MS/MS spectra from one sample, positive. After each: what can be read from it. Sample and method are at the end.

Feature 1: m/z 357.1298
57.0338 20 C3H5O+
84.0807 9 C5H10N+
105.0337 10 C7H5O+
120.0445 9 C7H6NO+
121.0284 10 C7H5O2+
125.0347 29 C5H5N2O2+
139.0503 14 C6H7N2O2+
148.0394 32 C8H6NO2+
155.0452 12 C6H7N2O3+
163.0503 9 C8H7N2O2+
166.0500 10 C8H8NO3+
179.0453 12 C8H7N2O3+
191.0452 100 C9H7N2O3+
209.0558 40 C9H9N2O4+
Result: Ion C15H21N2O8+, likely [M+H]+ of C15H20N2O8; structure open. RT = 4.3 min

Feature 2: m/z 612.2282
70.0652 16
81.0336 21 C5H5O+
84.0809 12
107.0494 17 C7H7O+
145.0650 27 C10H9O+
167.0704 54 C9H11O3+
173.0599 60 C11H9O2+
190.0624 33 C11H10O3+•
205.0863 100 C12H13O3+
217.0863 43 C13H13O3+
235.0963 38 C13H15O4+
265.1069 42 C14H17O5+
383.1487 11 C22H23O6+
401.1606 22 C22H25O7+
Result: Ion C28H38NO14+, likely [M+NH4]+ of C28H34O14; structure open. Likely class: Lignan glycosides. RT = 4.3 min.
Possible structures for C28H34O14 [M+NH4]+ (probability): COc1cc(C2OCC3C(c4cc(OC)c(OC5OC(C(=O)O)C(O)C(O)C5O)c(OC)c4)OCC23)cc(OC)c1O (in silico): 10%; other: 90%

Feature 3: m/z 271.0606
81.0699 4
91.0542 4 C7H7+
93.0701 4
121.0648 4
141.0699 4 C11H9+
153.0184 6 C7H5O4+
169.0646 10 C12H9O+
197.0596 9 C13H9O2+
211.1323 3
215.0701 11 C13H11O3+
217.1222 3
235.1328 4
253.1437 4
271.0599 100 precursor
Result: Level 4: C15H11O5+. RT = 4.4 min

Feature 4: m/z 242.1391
55.0545 6 C4H7+
69.0336 22 C4H5O+
69.0700 1
83.0491 100 C5H7O+
112.0759 5 C6H10NO+
139.1119 82 C9H15O+
140.0707 7 C7H10NO2+
158.0812 2
167.1068 94 C10H15O2+
168.0658 4 C8H10NO3+
186.0764 2
224.1278 1
242.1386 2 precursor
Result: Ion formula C12H20NO4+; adduct and structure open. Likely class: Carboxylic acids and derivatives. RT = 4.4 min

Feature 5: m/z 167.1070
55.0545 8 C4H7+
69.0336 18 C4H5O+
79.0544 1
81.0699 1
83.0491 100 C5H7O+
84.9597 4
93.0700 2
107.0857 5 C8H11+
121.0646 1
121.1014 3
123.0440 2
139.1119 45 C9H15O+
149.0961 2
167.1066 5 precursor
Result: Ion formula C10H15O2+; adduct and structure open. Possibly an in-source product of scan 4. RT = 4.4 min

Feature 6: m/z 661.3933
70.0652 92 C4H8N+
72.0809 31 C4H10N+
86.0965 46 C5H12N+
120.0809 100 C8H10N+
157.0979 7 C7H13N2O2+
185.0923 8 C8H13N2O3+
187.1080 7 C8H15N2O3+
215.1393 76 C10H19N2O3+
233.1649 31 C14H21N2O+
261.1595 22 C15H21N2O2+
302.1710 34 C13H24N3O5+
360.2283 10 C20H30N3O3+
429.2479 7 C22H37O8+
447.2587 17 C23H35N4O5+
Result: Ion C33H53N6O8+, likely [M+H]+ of C33H52N6O8; structure open. RT = 4.4 min.
Possible structures for C33H52N6O8 [M+H]+ (probability): CC(C)CC(NC(=O)C(N)Cc1ccccc1)C(=O)NC(C(=O)NC(CO)C(=O)N1CCCC1C(=O)NC(C(=O)O)C(C)C)C(C)C (in silico): 14%; other: 86%

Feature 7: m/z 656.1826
70.0652 7
84.0808 2
86.0964 4
91.0543 15 C7H7+
119.0492 29 C8H7O+
147.0439 22 C9H7O2+
157.0399 4
175.0392 47 C10H7O3+
179.0703 2
181.0495 13 C9H9O4+
207.0654 100 C11H11O4+
225.2425 2
475.8371 2
483.3506 2
Result: Ion formula C28H34NO17+; adduct and structure open. RT = 4.5 min

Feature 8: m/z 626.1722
67.0546 2
70.0653 7
84.0807 6
86.0966 6
89.0386 4 C7H5+
117.0336 22 C8H5O+
120.0811 3
145.0287 52 C9H5O2+
149.0602 8 C9H9O2+
171.9047 2
175.0394 2
177.0548 100 C10H9O3+
181.0497 22 C9H9O4+
207.0656 4
Result: Ion formula C27H32NO16+; adduct and structure open. RT = 4.5 min

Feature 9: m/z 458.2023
70.0652 7
72.0809 7
81.0699 4
84.0807 8
85.0284 5 C4H5O2+
86.0964 28
95.0856 4
123.0804 5 C8H11O+
141.0184 6 C6H5O4+
151.0755 100 C9H11O2+
175.0753 5 C11H11O2+
229.1217 4
247.1325 29 C15H19O3+
265.1438 37 C15H21O4+
Result: Ion formula C21H32NO10+; adduct and structure open. RT = 4.6 min

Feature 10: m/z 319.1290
84.0808 16 C5H10N+
138.0553 15 C7H8NO2+
148.0758 47 C9H10NO+
154.0863 20 C8H12NO2+
166.0865 38 C9H12NO2+
188.0705 45 C11H10NO2+
194.0806 23 C10H12NO3+
200.1068 16 C13H14NO+
214.0865 44 C13H12NO2+
228.1018 39 C14H14NO2+
256.0968 100 C15H14NO3+
284.0926 22 C16H14NO4+
302.1024 99 C16H16NO5+
319.1286 16 precursor
Result: Ion formula C16H19N2O5+; adduct and structure open. RT = 4.6 min

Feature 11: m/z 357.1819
69.0700 19 C5H9+
70.0653 21 C4H8N+
84.0808 100 C5H10N+
86.0965 76 C5H12N+
116.0706 18 C5H10NO2+
168.0812 26 C12H10N+
186.0916 19 C12H12NO+
224.1437 54 C16H18N+
252.1385 88 C17H18NO+
263.0185 26
297.1594 17 C18H21N2O2+
315.1707 32 C18H23N2O3+
339.1703 78 C20H23N2O3+
357.1791 96 precursor
Result: Formula only (level 4): C20H24N2O4, [M+H]+. RT = 4.7 min

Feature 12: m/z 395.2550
67.0543 6 C5H7+
84.0808 46 C5H10N+
85.0648 6 C5H9O+
105.0698 6 C8H9+
126.0914 13 C7H12NO+
128.0704 6 C6H10NO2+
130.0864 16 C6H12NO2+
137.0602 9 C8H9O2+
167.1065 7 C10H15O2+
172.0968 10 C8H14NO3+
272.2016 8 C18H26NO+
290.2107 6 C18H28NO2+
377.2437 13 C21H33N2O4+
395.2538 100 precursor
Result: Ion formula C21H35N2O5+; adduct and structure open. RT = 4.8 min

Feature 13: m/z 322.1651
67.0545 4
69.0699 5 C5H9+
76.0391 5 C2H6NO2+
81.0699 8 C6H9+
86.0965 4 C5H12N+
95.0854 7 C7H11+
108.0809 10 C7H10N+
123.0804 12 C8H11O+
151.0755 100 C9H11O2+
172.0963 6 C8H14NO3+
184.0971 4 C9H14NO3+
229.1231 6 C15H17O2+
247.1324 29 C15H19O3+
322.1659 7 precursor
Result: Ion formula C17H24NO5+; adduct and structure open. RT = 4.8 min

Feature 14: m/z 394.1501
67.0542 2
73.0284 2
84.0810 5 C5H10N+
85.0283 2
85.0843 1
86.0964 1
91.0541 1
137.0595 2
181.1225 1
182.1248 1
189.0782 2
190.0864 31 C11H12NO2+
218.1177 100 C13H16NO2+
394.1492 20 precursor
Result: Ion formula C19H24NO8+; adduct and structure open. RT = 5.1 min

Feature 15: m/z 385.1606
57.0337 10 C3H5O+
57.0702 66 C4H9+
84.0809 9 C5H10N+
85.0285 12 C4H5O2+
85.0648 30 C5H9O+
120.0446 8 C7H6NO+
125.0347 27 C5H5N2O2+
130.0500 10 C5H8NO3+
139.0504 15 C6H7N2O2+
148.0395 20 C8H6NO2+
155.0454 17 C6H7N2O3+
179.0450 10 C8H7N2O3+
191.0452 100 C9H7N2O3+
209.0557 47 C9H9N2O4+
Result: Ion C17H25N2O8+, likely [M+H]+ of C17H24N2O8; structure open. RT = 5.1 min

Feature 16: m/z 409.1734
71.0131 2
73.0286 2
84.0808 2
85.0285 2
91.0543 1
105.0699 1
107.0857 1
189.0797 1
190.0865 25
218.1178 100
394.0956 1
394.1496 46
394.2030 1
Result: Unassigned. RT = 5.1 min

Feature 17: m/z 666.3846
95.0858 17 C7H11+
107.0855 18 C8H11+
119.0858 17 C9H11+
135.1170 14 C10H15+
149.0963 26 C10H13O+
149.1326 15 C11H17+
173.1326 17 C13H17+
185.1323 21 C14H17+
187.1477 17 C14H19+
199.1485 17 C15H19+
409.3102 17 C28H41O2+
427.3198 16 C28H43O3+
473.3260 100 C29H45O5+
631.3442 14
Result: Ion C35H56NO11+, likely [M+NH4]+ of C35H52O11; structure open. RT = 5.2 min

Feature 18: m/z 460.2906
55.0546 8 C4H7+
67.0544 13 C5H7+
84.0444 100 C4H6NO+
85.0286 9 C4H5O2+
93.0700 13 C7H9+
102.0551 20 C4H8NO2+
119.0857 13 C9H11+
120.0807 18 C8H10N+
126.0220 13
130.0500 80 C5H8NO3+
148.0603 62 C5H10NO4+
277.2151 15
285.0748 13
295.2267 10 C18H31O3+
Result: Ion C23H42NO8+, likely [M+H]+ of C23H41NO8; structure open. RT = 5.2 min

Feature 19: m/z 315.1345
69.0699 22 C5H9+
81.0699 21 C6H9+
121.1015 35 C9H13+
139.1121 30 C9H15O+
203.1280 44
212.0938 23 C13H12N2O+•
227.1179 64 C14H15N2O+
255.1128 100 C15H15N2O2+
259.1917 22
269.1284 26 C16H17N2O2+
283.1080 40 C16H15N2O3+
287.1404 34 C16H19N2O3+
297.1230 51 C17H17N2O3+
315.1340 50 precursor
Result: Ion C17H19N2O4+, likely [M+H]+ of C17H18N2O4; structure open. RT = 5.2 min

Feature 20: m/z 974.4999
69.0337 22 C4H5O+
70.0652 24
71.0492 70 C4H7O+
84.0809 25
85.0285 100 C4H5O2+
86.0964 30
95.0857 20 C7H11+
97.0284 28 C5H5O2+
111.0442 20 C6H7O2+
129.0548 28 C6H9O3+
187.1484 21 C14H19+
201.1640 20 C15H21+
203.1793 23 C15H23+
457.3315 87 C29H45O4+
Result: Ion formula C47H76NO20+; adduct and structure open. RT = 5.2 min

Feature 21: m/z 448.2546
55.0545 12 C4H7+
67.0543 25 C5H7+
69.0700 14 C5H9+
81.0699 57 C6H9+
93.0699 19 C7H9+
95.0855 86 C7H11+
107.0856 23 C8H11+
109.1013 61 C8H13+
121.1012 36 C9H13+
123.1170 20 C9H15+
135.1165 12 C10H15+
201.1639 11 C15H21+
219.1743 14 C15H23O+
237.1849 100 C15H25O2+
Result: Ion C21H38NO9+, likely [M+NH4]+ of C21H34O9; structure open. RT = 5.4 min

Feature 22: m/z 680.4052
95.0855 19 C7H11+
107.0856 21 C8H11+
109.1013 29 C8H13+
119.0858 26 C9H11+
121.1013 16 C9H13+
145.1010 22 C11H13+
149.0963 18 C10H13O+
159.1170 21 C12H15+
161.1324 17 C12H17+
185.1326 21 C14H17+
187.1487 18 C14H19+
199.1483 16 C15H19+
441.3377 31 C29H45O3+
487.3445 100 C33H45NO2+•
Result: Ion formula C36H58NO11+; adduct and structure open. RT = 5.5 min

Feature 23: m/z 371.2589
55.0546 11 C4H7+
81.0700 11 C6H9+
93.0700 12 C7H9+
95.0856 12 C7H11+
105.0700 12 C8H9+
107.0855 13 C8H11+
145.1015 12 C11H13+
157.1011 12 C12H13+
159.1169 12 C12H15+
183.1167 10 C14H15+
185.1328 9 C14H17+
197.1324 10 C15H17+
353.2475 70 C24H33O2+
371.2577 100 precursor
Result: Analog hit: Muricholic acid | CC(CCC(=O)O)C1CCC2C3C(O)C(O)C4CC(O)CCC4(C)C3CCC12C | [M+H-2H2O]+ | delta -2.0157 | -H2. Ion formula C24H35O3+. Treat the relationship as a lead only. RT = 5.5 min

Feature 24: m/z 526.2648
81.0700 9 C6H9+
95.0129 9 C5H3O2+
95.0857 10 C7H11+
123.0806 11 C8H11O+
135.1172 8 C10H15+
141.0180 18 C6H5O4+
151.0754 100 C9H11O2+
175.0756 11 C11H11O2+
191.1065 20 C12H15O2+
195.1382 14 C12H19O2+
315.1961 15 C20H27O3+
315.2328 13 C21H31O2+
333.2062 18 C20H29O4+
333.2435 28 C21H33O3+
Result: Ion C26H40NO10+, likely [M+NH4]+ of C26H36O10; structure open. Likely class: Organooxygen compounds. RT = 5.7 min

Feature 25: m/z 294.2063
69.0701 28 C5H9+
76.0394 45 C2H6NO2+
81.0698 75 C6H9+
93.0700 39 C7H9+
95.0857 72 C7H11+
107.0857 49 C8H11+
109.1014 59 C8H13+
121.1013 100 C9H13+
135.1171 24 C10H15+
159.1174 36 C12H15+
177.1638 47 C13H21+
201.1635 35 C15H21+
219.1743 76 C15H23O+
294.2065 46 precursor
Result: Ion formula C17H28NO3+; adduct and structure open. RT = 5.8 min

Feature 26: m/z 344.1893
57.0702 26 C4H9+
67.0543 18 C5H7+
71.0856 31 C5H11+
81.0698 22 C6H9+
85.1012 15 C6H13+
88.0393 21 C3H6NO2+
95.0855 25 C7H11+
96.0444 16 C5H6NO+
155.1431 30 C10H19O+
222.1853 57 C14H24NO+
223.1695 28 C14H23O2+
239.1466 88 C14H23OS+
280.1731 17 C16H26NOS+
344.1889 100 precursor
Result: Ion C17H30NO4S+, likely [M+H]+ of C17H29NO4S; structure open. RT = 5.8 min

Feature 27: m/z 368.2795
55.0545 7 C4H7+
60.0810 12 C3H10N+
67.0544 7 C5H7+
69.0700 40 C5H9+
81.0701 7 C6H9+
83.0855 5 C6H11+
85.0284 100 C4H5O2+
95.0857 9 C7H11+
97.1013 5 C7H13+
109.1012 8 C8H13+
144.1022 5 C7H14NO2+
171.0650 6 C8H11O4+
189.1649 4
368.2802 74 precursor
Result: Ion formula C21H38NO4+; adduct and structure open. RT = 5.8 min

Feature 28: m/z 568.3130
67.0545 6 C5H7+
86.0965 11
95.0856 6 C7H11+
109.1013 8 C8H13+
151.0755 100 C9H11O2+
175.0758 11 C11H11O2+
191.1071 10 C12H15O2+
198.0918 14 C13H12NO+
199.0944 7
217.0872 11
291.0861 9 C15H15O6+
357.2431 14 C23H33O3+
411.2899 8 C27H39O3+
524.9955 6
Result: Ion C29H46NO10+, likely [M+NH4]+ of C29H42O10; structure open. RT = 6.4 min

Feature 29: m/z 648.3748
55.0545 13 C4H7+
83.0492 23 C5H7O+
93.0702 10 C7H9+
119.0858 15 C9H11+
131.0855 10 C10H11+
145.1020 11 C11H13+
149.0963 60 C10H13O+
161.1334 9 C12H17+
185.1325 17 C14H17+
199.1485 12 C15H19+
391.2992 14 C28H39O+
409.3108 42 C28H41O2+
437.3035 31 C29H41O3+
455.3155 100 C29H43O4+
Result: Ion C35H54NO10+, likely [M+NH4]+ of C35H50O10; structure open. RT = 6.4 min

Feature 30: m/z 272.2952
57.0703 28 C4H9+
62.0603 23 C2H8NO+
71.0857 12 C5H11+
85.1013 6 C6H13+
104.1266 4
107.9997 6
254.2494 8
272.2946 100 precursor
Result: Ion C17H38NO+, likely [M+H]+ of C17H37NO; structure open. RT = 6.5 min.
Possible structures for C17H37NO [M+H]+ (probability): CCCCCCCCCCCCCC(C)NCCO (in silico): 12%; 2-pentadecoxyethanamine, CCCCCCCCCCCCCCCOCCN: 10%; other: 78%

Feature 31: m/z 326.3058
55.0545 14 C4H7+
56.0499 11 C3H6N+
60.0446 100 C2H6NO+
67.0543 27 C5H7+
69.0699 13 C5H9+
79.0541 10 C6H7+
81.0699 30 C6H9+
86.0962 9 C5H12N+
93.0699 13 C7H9+
95.0858 28 C7H11+
107.0859 10 C8H11+
109.1012 7 C8H13+
308.2949 68 C20H38NO+
326.3055 53 precursor
Result: Ion C20H40NO2+, likely [M+H]+ of C20H39NO2; structure open. RT = 6.5 min

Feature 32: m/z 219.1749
53.0728 4
55.0546 8 C4H7+
57.0702 9 C4H9+
58.0652 8
67.0244 4
89.0596 7
119.0853 5 C9H11+
121.1019 6 C9H13+
133.1013 7 C10H13+
134.0963 12
137.9236 5
203.1264 5
203.1429 30 C14H19O+
219.1741 100 precursor
Result: Ion formula C15H23O+; adduct and structure open. RT = 7.0 min.
Possible structures for C15H22O [M+H]+ (probability): Turmerone, CC(C)=CC(=O)CC(C)C1=CCC(C)=CC1: 9%; Tumerone, CC(C)=CC(=O)CC(C)C1=CC=C(C)CC1: 6%; 3,5-Di-tert-butylbenzaldehyde, CC(C)(C)c1cc(C=O)cc(C(C)(C)C)c1: 4%; other: 81%

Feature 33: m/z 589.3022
124.0762 17 C7H10NO+
173.8846 6
180.1019 60 C10H14NO2+
225.1028 15 C14H13N2O+
247.0288 6
252.7921 6
271.1445 9 C16H19N2O2+
297.1229 22 C17H17N2O3+
298.1273 7
299.1391 100 C17H19N2O3+
303.1699 33 C17H23N2O3+
464.2174 25 C26H30N3O5+
465.2220 17
527.7022 6
Result: Ion C33H41N4O6+, likely [M+H]+ of C33H40N4O6; structure open. RT = 7.1 min

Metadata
Organism: Mus musculus
Acquired on: Q Exactive
Study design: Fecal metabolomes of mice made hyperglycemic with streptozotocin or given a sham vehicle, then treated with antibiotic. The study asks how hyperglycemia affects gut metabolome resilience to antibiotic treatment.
Material: feces
Method: Q Exactive
Strain: C57BL/6J
Title: Hyperglycemic Gut Antibiotic Resilience
